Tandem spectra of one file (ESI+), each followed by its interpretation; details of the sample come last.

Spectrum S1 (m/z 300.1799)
60.0812, 12 = C3H10N+ / 60.9419, 6 / 69.0703, 41 = C5H9+ / 70.0656, 7 = C4H8N+ / 72.0812, 8 = C4H10N+ / 81.0706, 6 = C6H9+ / 84.9601, 6 / 85.0286, 78 = C4H5O2+ / 89.0596, 50 = C4H9O2+ / 93.0702, 11 = C7H9+ / 97.0648, 29 = C6H9O+ / 133.0860, 32 = C6H13O3+ / 139.0756, 10 = C8H11O2+ / 149.0974, 7 / 156.8897, 6 / 204.9333, 9 / 223.0963, 10 = C12H15O4+ loss of C3H11NO / 232.9293, 8 / 283.1762, 16 / 300.1803, 100 = C15H26NO5+ (precursor)
CAR 8:2;O, C15H25NO5, [M+H]+; acylcarnitine by its class-specific fragments. The places of the oxygens and of any double bond are not determined. Retention time: 2.1 min.

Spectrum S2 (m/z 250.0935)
56.9653, 6 / 104.0706, 2 / 136.0619, 100 = C5H6N5+ / 137.0459, 72 = C5H5N4O+ / 178.0542, 7 / 196.0646, 4 / 203.0484, 3 / 222.0440, 19 / 232.0824, 2 / 240.0546, 9 / 250.0934, 16 = C10H12N5O3+ (precursor)
The ion is C10H12N5O3+. Another ion of the same compound would help confirm this. Confidence 0.97. Retention time: 0.5 min.

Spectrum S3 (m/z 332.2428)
58.0656, 7 = C3H8N+ / 83.1194, 6 / 85.0286, 100 = C4H5O2+ / 135.0032, 31 / 135.1167, 13 = C10H15+ / 149.0601, 56 = C9H9O2+ / 153.1278, 15 = C10H17O+ / 154.0562, 6 / 255.1598, 14 = C14H23O4+ loss of C3H11NO / 332.2453, 55 = C17H34NO5+ (precursor)
The ion is C17H34NO5+. Confidence 1.00. Retention time: 3.4 min.

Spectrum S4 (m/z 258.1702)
85.0286, 100 = C4H5O2+ / 97.0649, 11 = C6H9O+ / 140.0684, 56 / 193.9600, 5 / 199.0964, 11 = C10H15O4+ loss of C3H9N / 258.1704, 32 = C13H24NO4+ (precursor)
The ion is C13H24NO4+. Confidence 0.94. Retention time: 2.5 min.

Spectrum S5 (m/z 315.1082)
105.0338, 4 = C7H5O+ / 149.0601, 13 = C9H9O2+ / 149.1068, 2 / 159.0920, 28 = C10H11N2+ / 160.0965, 2 / 168.9192, 2 / 184.0871, 30 = C11H10N3+ / 214.0975, 7 = C12H12N3O+ / 216.1128, 2 = C12H14N3O+ loss of C3HNO3 / 227.1389, 2 / 230.0933, 2 = C12H12N3O2+ loss of C3H3NO2 / 232.9291, 3 / 250.9390, 3 / 258.0872, 36 = C13H12N3O3+ loss of C2H3NO / 259.0905, 2 / 272.1024, 7 = C14H14N3O3+ loss of HNCO / 283.0820, 35 = C14H11N4O3+ loss of CH4O / 284.0854, 3 / 315.1083, 100 = C15H15N4O4+ (precursor)
Likely formula C15H14N4O4 ([M+H]+, ion C15H15N4O4+). Confidence 0.95. Retention time: 3.1 min.

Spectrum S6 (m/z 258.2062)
70.0656, 3 = C4H8N+ / 85.0284, 2 / 99.8761, 1 / 140.0681, 10 / 222.1848, 9 = C14H24NO+ loss of 2 H2O / 240.1959, 39 = C14H26NO2+ loss of H2O / 258.2061, 100 = C14H28NO3+ (precursor)
Likely formula C14H27NO3 ([M+H]+, ion C14H28NO3+). Confidence 0.92. Retention time: 2.6 min.
Possible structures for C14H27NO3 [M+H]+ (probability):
- CC1NC(CCCCCCCC(=O)O)CCC1O: 21%
- not listed: 79%

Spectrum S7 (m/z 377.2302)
97.9086, 1 / 233.9791, 2 / 318.8752, 1 / 341.2111, 2 / 359.2197, 13 = C20H32NaO4+ loss of H2O / 377.2306, 100 = C20H34NaO5+ (precursor)
The ion is C20H34NaO5+. Confidence 0.97. Retention time: 4.4 min.

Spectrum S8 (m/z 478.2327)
70.0655, 25 = C4H8N+ / 74.0603, 5 = C3H8NO+ / 75.0218, 5 / 83.0606, 8 = C4H7N2+ / 84.0446, 44 = C4H6NO+ / 84.0809, 8 = C5H10N+ / 86.0965, 38 = C5H12N+ / 87.0555, 6 = C3H7N2O+ / 101.0710, 100 = C4H9N2O+ / 107.8805, 4 / 110.0721, 6 = C5H8N3+ / 150.0588, 9 = C5H12NO2S+ / 167.0816, 25 = C8H11N2O2+ / 173.1285, 91 = C8H17N2O2+ / 201.1236, 23 = C9H17N2O3+ / 213.0869, 7 = C9H13N2O4+ / 260.1060, 67 = C10H18N3O3S+ / 261.0903, 29 / 278.1162, 25 = C10H20N3O4S+ / 329.1823, 7 = C14H25N4O5+ / 372.0848, 7
Likely formula C19H35N5O7S ([M+H]+, ion C19H36N5O7S+). Confidence 0.98. Retention time: 2.4 min.
Possible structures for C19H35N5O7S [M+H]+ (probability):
- CSCCC(NC(=O)C(CCC(N)=O)NC(=O)C(CC(C)C)NC(=O)C(N)CO)C(=O)O (in silico): 8%
- CCC(C)C(NC(=O)C(N)CO)C(=O)NC(CCC(N)=O)C(=O)NC(CCSC)C(=O)O (in silico): 6%
- not listed: 86%

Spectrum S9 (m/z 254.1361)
70.0652, 4 / 87.0443, 9 = C4H7O2+ / 107.0107, 5 = C4H4NaO2+ / 166.0846, 4 = C7H13NNaO2+ loss of C4H8O2 / 195.0628, 100 = C8H12NaO4+ loss of C3H9N / 213.9230, 23
Likely formula C11H21NO4 ([M+Na]+, ion C11H21NNaO4+). Confidence 0.97. Retention time: 0.6 min.

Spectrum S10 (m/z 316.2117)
60.0812, 13 = C3H10N+ / 85.0285, 65 = C4H5O2+ / 88.9567, 5 / 95.0854, 13 = C7H11+ / 119.0854, 8 = C9H11+ / 137.0959, 11 = C9H13O+ / 149.0601, 13 = C9H9O2+ / 155.1067, 88 = C9H15O2+ / 159.0302, 6 / 232.9283, 12 / 250.9382, 9 / 262.9123, 6 / 316.2112, 100 = C16H30NO5+ (precursor)
Lipid: CAR 9:1;O (C16H29NO5, [M+H]+). Retention time: 3.2 min.
